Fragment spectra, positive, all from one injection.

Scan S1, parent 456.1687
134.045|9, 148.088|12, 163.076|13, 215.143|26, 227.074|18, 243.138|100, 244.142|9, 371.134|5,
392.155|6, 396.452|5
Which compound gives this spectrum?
Not annotated. Eluted at 229 s.

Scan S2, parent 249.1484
57.071|11 = C4H9+, 67.055|17 = C5H7+, 79.055|4 = C6H7+, 81.070|5 = C6H9+, 83.086|7 = C6H11+, 105.034|7 = C7H5O+, 109.101|69 = C8H13+, 123.044|26 = C7H7O2+,
231.136|3, 249.148|100 = C15H21O3+ precursor
Annotation?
Ion formula probably C15H21O3+. Eluted at 230 s.

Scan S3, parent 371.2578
95.086|20 = C7H11+, 145.101|20 = C11H13+, 147.117|20 = C11H15+, 157.101|18 = C12H13+, 159.117|31 = C12H15+, 211.148|19 = C16H19+, 255.210|22 = C19H27+, 335.236|30 = C24H31O+ (loss of 2 H2O),
353.247|100 = C24H33O2+ (loss of H2O), 371.258|98 = C24H35O3+ precursor
Annotation?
Composition C24H35O3+; not identified further. Likely class: Steroids and steroid derivatives. Eluted at 232 s.

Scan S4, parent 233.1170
81.070|13 = C6H9+, 109.065|11 = C7H9O+, 137.060|57 = C8H9O2+ (loss of C6H8O), 163.076|10 = C10H11O2+ (loss of C4H6O), 175.075|11 = C11H11O2+ (loss of C3H6O), 177.091|12 = C11H13O2+ (loss of C3H4O), 189.091|100 = C12H13O2+ (loss of C2H4O), 191.107|24 = C12H15O2+ (loss of C2H2O),
215.107|72 = C14H15O2+ (loss of H2O), 233.117|70 = C14H17O3+ precursor
Best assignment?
Composition C14H17O3+; not identified further. Eluted at 233 s.

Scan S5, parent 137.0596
55.935|15, 69.034|6 = C4H5O+ (loss of C4H4O), 79.055|11 = C6H7+ (loss of C2H2O2), 81.070|30 = C6H9+ (loss of C2O2), 91.055|5 = C7H7+ (loss of CH2O2), 95.086|5, 96.045|3, 109.065|33 = C7H9O+ (loss of CO),
128.951|12, 137.060|100 = C8H9O2+ precursor
Which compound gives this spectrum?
Composition C8H9O2+; not identified further. Eluted at 234 s.

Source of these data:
Organism: Rattus norvegicus
Instrument: Q Exactive
Preparation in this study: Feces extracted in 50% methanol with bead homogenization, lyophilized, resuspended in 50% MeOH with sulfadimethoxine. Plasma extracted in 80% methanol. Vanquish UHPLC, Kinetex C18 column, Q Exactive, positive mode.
Sleep: sleep deprivation
Extract: methanol-water methanol-water (1:1)
Strain: Sprague Dawley
Method: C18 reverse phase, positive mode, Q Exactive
Latitude and longitude as deposited: 42.06 N, 87.67 W
Material: feces
Treatment: prebiotic diet (GOS and polydextrose)
Time: time point 3
Dataset: ONR Primary - Stool and Plasma
Accession: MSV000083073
